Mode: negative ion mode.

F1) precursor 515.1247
# 25-100%
59.0137 [C2H3O2-]; 71.0136 [C3H3O2-]; 89.0242 [C3H5O3-]; 101.0242 [C4H5O3-]; 112.9880 [C4HO4-]; 113.0242 [C5H5O3-]; 341.1086 [C12H21O11-]
# 5-25%
85.0294 [C4H5O2-]; 99.0086 [C4H3O3-]; 119.0347 [C4H7O4-]; 142.9985 [C5H3O5-]; 173.0084 [C6H5O6-]; 179.0560 [C6H11O6-]; 323.1326
-> Ion formula C18H27O17-; adduct and structure open. CE 27.5.

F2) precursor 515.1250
# 25-100%
59.0138 [C2H3O2-]; 71.0138 [C3H3O2-]; 89.0243 [C3H5O3-]; 101.0243 [C4H5O3-]; 112.9880 [C4HO4-]; 119.0349 [C4H7O4-]; 191.0560 [C7H11O6-]; 341.1089 [C12H21O11-]
# 5-25%
85.0294 [C4H5O2-]; 99.0087 [C4H3O3-]; 113.0244 [C5H5O3-]; 142.9986 [C5H3O5-]; 161.0248 [C9H5O3-]; 179.0557 [C6H11O6-]
-> C18H27O17-; most likely C18H28O17 as [M-H]-. No structure assigned. CE 27.5.

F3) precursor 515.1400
# 25-100%
161.0243 [C9H5O3-]; 191.0560 [C7H11O6-]; 323.0771 [C15H15O8-]
# 5-25%
85.0294 [C4H5O2-]; 93.0343 [C6H5O-]; 133.0293 [C8H5O2-]; 135.0451 [C8H7O2-]; 179.0346 [C9H7O4-]; 515.1403 [C22H27O14- (precursor)]
# 0-5%
87.0086; 111.0452; 127.0399; 160.0161; 173.0448
-> Ion formula C22H27O14-; adduct and structure open. CE 27.5.

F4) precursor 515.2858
# 25-100%
59.0138 [C2H3O2-]
# 5-25%
71.0137 [C3H3O2-]; 85.0294 [C4H5O2-]; 89.0243 [C3H5O3-]; 96.9600; 101.0242 [C4H5O3-]; 113.0244 [C5H5O3-]; 119.0350 [C4H7O4-]; 179.0557 [C6H11O6-]; 191.0560 [C7H11O6-]; 455.2652 [C24H39O8-]
# 0-5%
135.0448; 161.0456
-> Ion formula C26H43O10-; adduct and structure open. CE 27.5.

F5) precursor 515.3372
# 25-100%
59.0138 [C2H3O2-]; 455.3170 [C29H43O4-]
# 5-25%
71.0502 [C4H7O-]; 191.0562 [C7H11O6-]; 355.2269 [C23H31O3-]; 393.2793 [C27H37O2-]; 497.2904
# 0-5%
439.2854 [C28H39O4-]; 467.2795 [C29H39O5-]; 485.2924
-> Ion formula C31H47O6-; adduct and structure open. CE 27.5.

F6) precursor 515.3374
# 25-100%
59.0137 [C2H3O2-]
# 5-25%
191.0563 [C7H11O6-]; 469.3325 [C30H45O4-]
# 0-5%
425.3062 [C28H41O3-]
-> Ion formula probably C31H47O6-. CE 27.5.

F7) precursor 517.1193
# 25-100%
101.0243 [C4H5O3-]; 135.0451 [C8H7O2-]; 161.0453 [C6H9O5-]; 175.0244 [C6H7O6-]; 191.0559 [C7H11O6-]; 203.0350 [C11H7O4-]; 221.0457 [C11H9O5-]; 517.1194 [C21H25O15- (precursor)]
# 5-25%
59.0138 [C2H3O2-]; 71.0138 [C3H3O2-]; 96.9600; 115.0035 [C4H3O4-]; 175.0397 [C10H7O3-]; 337.0520
-> C21H25O15-; most likely C21H26O15 as [M-H]-. No structure assigned. CE 27.5.

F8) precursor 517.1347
# 25-100%
191.0561 [C7H11O6-]; 255.1026 [C16H15O3-]
# 5-25%
85.0294 [C4H5O2-]; 87.0086 [C3H3O3-]; 93.0344 [C6H5O-]; 108.0217; 109.0294 [C6H5O2-]; 135.0450 [C8H7O2-]; 173.0453 [C7H9O5-]; 179.0349 [C9H7O4-]; 226.0639; 227.0715 [C14H11O3-]; 343.0824 [C18H15O7-]; 517.1351 [C25H25O12- (precursor)]
-> C25H25O12-; most likely C25H26O12 as [M-H]-. No structure assigned. CE 27.5.
Possible structures for C25H26O12 [M-H]- (probability): O=C(O)C1C(c2ccc(O)cc2)C(C(=O)OC2CC(O)(C(=O)O)CC(O)C2O)C1c1ccc(O)c(O)c1 (in silico) 0.11; O=C(C=Cc1ccc(O)c(O)c1)OC1C(O)CC(O)(C(=O)O)CC1OC(O)C=Cc1ccc(O)c(O)c1 0.05; not listed 0.84

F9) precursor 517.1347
# 25-100%
93.0344 [C6H5O-]; 191.0560 [C7H11O6-]; 255.1025 [C16H15O3-]
# 5-25%
85.0294 [C4H5O2-]; 87.0085 [C3H3O3-]; 108.0216; 109.0294 [C6H5O2-]; 135.0449 [C8H7O2-]; 173.0453 [C7H9O5-]; 179.0349 [C9H7O4-]; 226.0630; 227.0710 [C14H11O3-]; 343.0824 [C18H15O7-]; 517.1351 [C25H25O12- (precursor)]
-> C25H25O12-; most likely C25H26O12 as [M-H]-. No structure assigned. Class: Organooxygen compounds. CE 27.5.
Possible structures for C25H26O12 [M-H]- (probability): O=C(O)C1C(c2ccc(O)cc2)C(C(=O)OC2CC(O)(C(=O)O)CC(O)C2O)C1c1ccc(O)c(O)c1 (in silico) 0.11; O=C(C=Cc1ccc(O)c(O)c1)OC1C(O)CC(O)(C(=O)O)CC1OC(O)C=Cc1ccc(O)c(O)c1 0.05; not listed 0.84

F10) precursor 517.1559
# 25-100%
59.0138 [C2H3O2-]; 71.0137 [C3H3O2-]; 73.0294 [C3H5O2-]; 85.0295 [C4H5O2-]; 101.0244 [C4H5O3-]; 113.0244 [C5H5O3-]; 191.0561 [C7H11O6-]; 431.1559 [C19H27O11-]; 473.1667 [C21H29O12-]
# 5-25%
55.0188 [C3H3O-]; 83.0138 [C4H3O2-]; 89.0245 [C3H5O3-]; 161.0455 [C6H9O5-]; 269.1028 [C13H17O6-]
-> Ion formula C22H29O14-; adduct and structure open. CE 27.5.

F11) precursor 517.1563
# 25-100%
59.0138 [C2H3O2-]; 71.0137 [C3H3O2-]; 85.0294 [C4H5O2-]; 101.0243 [C4H5O3-]; 191.0560 [C7H11O6-]; 431.1557 [C19H27O11-]
# 5-25%
73.0293 [C3H5O2-]; 83.0138 [C4H3O2-]; 93.0344 [C6H5O-]; 113.0243 [C5H5O3-]; 161.0456 [C6H9O5-]; 269.1030 [C13H17O6-]; 413.1465; 473.1676 [C21H29O12-]
-> C22H29O14-; most likely C22H30O14 as [M-H]-. No structure assigned. CE 27.5.

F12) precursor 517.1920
# 25-100%
59.0138 [C2H3O2-]; 71.0138 [C3H3O2-]; 89.0243 [C3H5O3-]; 125.0242 [C6H5O3-]; 148.0529 [C9H8O2-•]; 233.0664 [C9H13O7-]; 293.0877 [C11H17O9-]
# 5-25%
73.0294 [C3H5O2-]; 85.0294 [C4H5O2-]; 97.0294 [C5H5O2-]; 99.0086 [C4H3O3-]; 101.0243 [C4H5O3-]; 115.0399 [C5H7O3-]; 163.0763 [C10H11O2-]
-> C23H33O13-; most likely C22H32O11 as [M+HCOO]-. No structure assigned. CE 27.5.

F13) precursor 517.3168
# 25-100%
377.2848 [C27H37O-]; 517.3170 [C30H45O7- (precursor)]
# 5-25%
365.2852 [C26H37O-]; 395.2959 [C27H39O2-]
# 0-5%
59.0138 [C2H3O2-]; 87.0452 [C4H7O2-]; 175.1128 [C12H15O-]; 361.2540; 375.2700 [C27H35O-]; 407.2946 [C28H39O2-]; 413.3065 [C27H41O3-]; 425.3082; 441.2994 [C28H41O4-]; 471.3110 [C29H43O5-]
-> Ion formula C30H45O7-; adduct and structure open. CE 27.5.

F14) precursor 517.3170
# 25-100%
455.3168 [C29H43O4-]; 517.3166 [C30H45O7- (precursor)]
# 5-25%
59.0138 [C2H3O2-]; 437.3062 [C29H41O3-]; 439.2791; 473.3274 [C29H45O5-]
# 0-5%
71.0502 [C4H7O-]; 189.1287 [C13H17O-]; 191.0562 [C7H11O6-]; 377.2842 [C27H37O-]; 395.2950 [C27H39O2-]; 421.2732 [C28H37O3-]; 469.2969 [C29H41O5-]; 499.3088
-> Ion formula C30H45O7-; adduct and structure open. CE 27.5.

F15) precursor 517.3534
# 25-100%
59.0138 [C2H3O2-]
# 5-25%
517.3513 [C31H49O6- (precursor)]
# 0-5%
191.0558 [C7H11O6-]; 471.3092
-> Ion formula C31H49O6-; adduct and structure open. CE 27.5.

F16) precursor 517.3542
# 25-100%
59.0138 [C2H3O2-]
# 0-5%
191.0559 [C7H11O6-]; 471.3543
-> Ion formula C31H49O6-; adduct and structure open. CE 27.5.

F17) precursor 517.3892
# 25-100%
59.0138 [C2H3O2-]; 471.3478 [C30H47O4-]
# 0-5%
92.1015; 472.3512
-> Ion formula C32H53O5-; adduct and structure open. CE 27.5.

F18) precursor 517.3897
# 25-100%
59.0138 [C2H3O2-]
# 0-5%
457.3325
-> Ion formula C32H53O5-; adduct and structure open. CE 27.5.

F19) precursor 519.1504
# 25-100%
59.0137 [C2H3O2-]
# 5-25%
191.0560 [C7H11O6-]; 297.0764 [C17H13O5-]
# 0-5%
71.0137; 85.0295; 183.1382; 239.0342; 282.0530; 457.3328; 489.3213
-> Ion formula probably C25H27O12-. CE 27.5.

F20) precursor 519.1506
# 25-100%
191.0560 [C7H11O6-]
# 5-25%
59.0137 [C2H3O2-]; 85.0294 [C4H5O2-]; 87.0087 [C3H3O3-]; 93.0343 [C6H5O-]
# 0-5%
71.0137; 98.9558; 101.0243; 109.0293; 111.0451; 127.0400; 173.0453; 197.0973; 519.1539 [C25H27O12- (precursor)]
-> C25H27O12-; most likely C25H28O12 as [M-H]-. No structure assigned. Class: Organooxygen compounds. CE 27.5.

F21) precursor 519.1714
# 25-100%
191.0560 [C7H11O6-]
# 5-25%
85.0295 [C4H5O2-]; 93.0345 [C6H5O-]; 96.9600; 173.0453 [C7H9O5-]; 337.0928 [C16H17O8-]; 519.1717 [C22H31O14- (precursor)]
# 0-5%
59.0138; 71.0137 [C3H3O2-]; 87.0088; 101.0243; 119.0501 [C8H7O-]; 163.0399; 181.0718 [C6H13O6-]
-> Ion formula C22H31O14-; adduct and structure open. CE 27.5.

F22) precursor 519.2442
# 25-100%
59.0138 [C2H3O2-]; 71.0137 [C3H3O2-]; 73.0293 [C3H5O2-]; 85.0293 [C4H5O2-]; 101.0242 [C4H5O3-]; 113.0244 [C5H5O3-]; 477.2339 [C22H37O11-]
# 5-25%
55.0188 [C3H3O-]; 83.0137 [C4H3O2-]; 89.0243 [C3H5O3-]; 99.0085 [C4H3O3-]; 161.0452 [C6H9O5-]; 459.2230 [C22H35O10-]; 519.2441 [C24H39O12- (precursor)]
-> Ion formula C24H39O12-; adduct and structure open. CE 27.5.

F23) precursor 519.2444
# 25-100%
59.0138 [C2H3O2-]; 71.0137 [C3H3O2-]; 85.0294 [C4H5O2-]; 101.0243 [C4H5O3-]; 113.0244 [C5H5O3-]; 123.0450 [C7H7O2-]; 153.0557 [C8H9O3-]; 477.2344; 519.2432 [C24H39O12- (precursor)]
# 5-25%
73.0293 [C3H5O2-]; 89.0243 [C3H5O3-]; 96.9599; 161.0456 [C6H9O5-]; 501.3239
-> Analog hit: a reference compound | CC1(C)C2CC=C(COC3OC(COC4OCC(O)(CO)C4O)C(O)C(O)C3O)C1C2 | [M+HCOO]- | delta +28.0313 | +C2H4. Likely C23H38O10, observed as [M+HCOO]-. The scaffold is a hypothesis. CE 27.5.

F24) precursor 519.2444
# 25-100%
59.0138 [C2H3O2-]; 71.0137 [C3H3O2-]; 101.0243 [C4H5O3-]
# 5-25%
73.0294 [C3H5O2-]; 83.0136 [C4H3O2-]; 85.0294 [C4H5O2-]; 89.0243 [C3H5O3-]; 113.0245 [C5H5O3-]; 161.0456 [C6H9O5-]; 399.2383 [C21H35O7-]; 417.2493 [C21H37O8-]; 477.2333 [C22H37O11-]; 519.2435 [C24H39O12- (precursor)]
# 0-5%
459.2601
-> C24H39O12-; most likely C24H40O12 as [M-H]-. No structure assigned. CE 27.5.

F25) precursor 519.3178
# 25-100%
59.0138 [C2H3O2-]
# 5-25%
71.0137 [C3H3O2-]; 85.0294 [C4H5O2-]; 101.0242 [C4H5O3-]; 399.2390 [C21H35O7-]; 417.2493 [C21H37O8-]; 519.3182 [C26H47O10- (precursor)]
# 0-5%
73.0295; 83.0139; 89.0244 [C3H5O3-]; 113.0244 [C5H5O3-]; 389.2190; 459.2584
-> C26H47O10-; most likely C26H48O10 as [M-H]-. No structure assigned. CE 27.5.

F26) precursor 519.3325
# 25-100%
409.3111 [C28H41O2-]; 427.3217 [C28H43O3-]; 457.3329 [C29H45O4-]; 489.3224 [C29H45O6-]; 519.3329 [C30H47O7- (precursor)]
# 5-25%
59.0138 [C2H3O2-]; 60.9929 [CHO3-]; 71.0501 [C4H7O-]; 85.0661 [C5H9O-]; 101.0609 [C5H9O2-]; 397.3109 [C27H41O2-]; 411.2911 [C27H39O3-]; 439.3210 [C29H43O3-]; 501.3226 [C30H45O6-]
-> Ion formula C30H47O7-; adduct and structure open. CE 27.5.

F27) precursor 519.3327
# 25-100%
389.2697 [C24H37O4-]; 489.3223 [C29H45O6-]; 519.3324 [C30H47O7- (precursor)]
# 5-25%
87.0451 [C4H7O2-]; 191.0562 [C7H11O6-]; 421.3128; 427.3223 [C28H43O3-]; 429.3014 [C27H41O4-]
# 0-5%
59.0137 [C2H3O2-]; 85.0296 [C4H5O2-]; 109.0658 [C7H9O-]; 423.2895 [C28H39O3-]; 439.3221 [C29H43O3-]
-> Ion formula C30H47O7-; adduct and structure open. CE 27.5.

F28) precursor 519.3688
# 25-100%
59.0138 [C2H3O2-]
# 5-25%
483.3118
# 0-5%
459.3488; 465.3014
-> Ion formula C31H51O6-; adduct and structure open. CE 27.5.

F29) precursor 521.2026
# 25-100%
134.0372 [C8H6O2-•]; 178.0270 [C9H6O4-•]; 193.0504 [C10H9O4-]
# 5-25%
59.0138 [C2H3O2-]; 75.0086 [C2H3O3-]; 137.0243 [C7H5O3-]; 149.0606 [C9H9O2-]; 237.0613 [C8H13O8-]
# 0-5%
71.0137 [C3H3O2-]; 85.0293; 101.0242; 139.0401 [C7H7O3-]; 183.1388; 191.0564
-> C26H33O11-; most likely C26H34O11 as [M-H]-. No structure assigned. CE 27.5.

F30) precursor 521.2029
# 25-100%
134.0372 [C8H6O2-•]; 178.0269 [C9H6O4-•]; 193.0503 [C10H9O4-]
# 5-25%
59.0137 [C2H3O2-]; 71.0136 [C3H3O2-]; 137.0242 [C7H5O3-]; 149.0606 [C9H9O2-]; 191.0561 [C7H11O6-]
# 0-5%
85.0293 [C4H5O2-]; 89.0244; 93.0344; 101.0243; 139.0401 [C7H7O3-]; 459.3480
-> C26H33O11-; most likely C26H34O11 as [M-H]-. No structure assigned. CE 27.5.

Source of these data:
Organism listed for the study: Nerium oleander
Instrument: Q Exactive
Dataset: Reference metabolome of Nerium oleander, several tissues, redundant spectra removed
